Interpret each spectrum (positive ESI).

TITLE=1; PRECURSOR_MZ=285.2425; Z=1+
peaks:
57.0337(7) "C3H5O+"
57.0703(22) "C4H9+"
69.0702(5) "C5H9+"
71.0858(17) "C5H11+"
81.0698(3) "C6H9+"
83.0855(3) "C6H11+"
85.1012(11) "C6H13+"
95.0855(14) "C7H11+"
103.0753(4) "C5H11O2+"
109.1016(5) "C8H13+"
111.1169(3) "C8H15+"
123.1166(4) "C9H15+"
137.1325(4) "C10H17+"
164.9308(7)
211.2057(4) "C14H27O+"
219.9319(4)
229.2168(16) "C14H29O2+"
285.2429(100) "precursor"
-> Ion formula C17H33O3+; adduct and structure open.

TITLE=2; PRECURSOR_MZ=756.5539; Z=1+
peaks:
57.0702(4) "C4H9+"
81.0701(3)
85.1017(2)
95.0855(4) "C7H11+"
107.0857(3)
123.1171(3)
123.8734(2)
135.1171(2)
154.8438(2)
184.0743(5) "C5H15NO4P+"
191.1805(4)
327.2892(15) "C20H39O3+"
341.3051(44) "C21H41O3+"
481.2827(3)
497.1718(3)
615.5347(100) "C40H71O4+"
-> Ion formula C42H79NO8P+; adduct and structure open. Class: Glycerophospholipids.

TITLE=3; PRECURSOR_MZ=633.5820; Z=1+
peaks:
55.0547(2) "C4H7+"
55.9489(2)
57.0702(10) "C4H9+"
66.9947(2)
67.0545(4) "C5H7+"
69.0701(9) "C5H9+"
71.0857(13) "C5H11+"
79.0467(2)
81.0701(13) "C6H9+"
83.0857(16) "C6H11+"
85.1013(12) "C6H13+"
87.9136(2)
95.0857(26) "C7H11+"
97.1014(18) "C7H13+"
104.1396(2)
109.1015(10) "C8H13+"
111.1172(3) "C8H15+"
121.1010(2) "C9H13+"
123.1166(5) "C9H15+"
125.1330(3) "C9H17+"
135.1170(3) "C10H15+"
137.1339(2)
293.2853(10) "C20H37O+"
567.1519(2)
629.8057(2)
633.5818(100) "precursor"
-> Best ion formula, uncertain: C41H77O4+.

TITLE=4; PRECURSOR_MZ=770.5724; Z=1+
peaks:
86.0965(2)
184.0735(100) "C5H15NO4P+"
629.5507(4)
-> Best ion formula, uncertain: C43H81NO8P+.

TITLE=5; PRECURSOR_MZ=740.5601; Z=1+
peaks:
81.0699(7) "C6H9+"
86.0286(4)
95.0854(5) "C7H11+"
109.1015(6) "C8H13+"
135.1171(5) "C10H15+"
179.9823(9)
273.7151(5)
363.2897(19) "C23H39O3+"
364.2619(26) "C18H39NO4P+"
377.3051(100) "C24H41O3+"
-> C42H79NO7P+; most likely C42H78NO7P as [M+H]+. No structure assigned. Class: Glycerophospholipids.

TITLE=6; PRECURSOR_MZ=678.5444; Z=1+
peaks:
57.0339(12) "C3H5O+"
57.0702(32) "C4H9+"
71.0857(42) "C5H11+"
78.0591(5)
85.1013(39) "C6H13+"
113.1327(7) "C8H17+"
360.2107(6)
537.5250(100) "C35H69O3+"
595.4800(7)
628.9907(8)
-> Ion formula C37H77NO7P+; adduct and structure open. Class: Glycerophospholipids.

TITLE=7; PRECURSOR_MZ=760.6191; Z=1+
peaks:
59.0606(1)
86.0965(2)
124.9999(1)
184.0735(100) "C5H15NO4P+"
185.0777(1)
619.5559(3)
-> Level 3: PC O-35:1 | C43H86NO7P | [M+H]+.

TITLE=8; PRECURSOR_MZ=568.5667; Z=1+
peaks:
62.9981(2)
146.0638(2)
156.0084(2)
284.2950(22) "C18H38NO+"
311.2959(10) "C20H39O2+"
312.3269(3) "C20H42NO+"
314.6671(3)
406.4868(3)
519.4521(3)
568.5673(100) "precursor"
-> Ion formula C36H74NO3+; adduct and structure open. Class: Fatty Acyls.

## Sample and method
Organism: Homo sapiens
MS platform: Thermo Q Exactive Orbitrap
Preparation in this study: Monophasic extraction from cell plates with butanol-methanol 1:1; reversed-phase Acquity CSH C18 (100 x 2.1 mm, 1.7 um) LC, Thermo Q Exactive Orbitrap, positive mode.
Strain: 22Rv1
Extract: butanol-methanol 1:1
Material: prostate cancer cells
Genotype: wild type control
Run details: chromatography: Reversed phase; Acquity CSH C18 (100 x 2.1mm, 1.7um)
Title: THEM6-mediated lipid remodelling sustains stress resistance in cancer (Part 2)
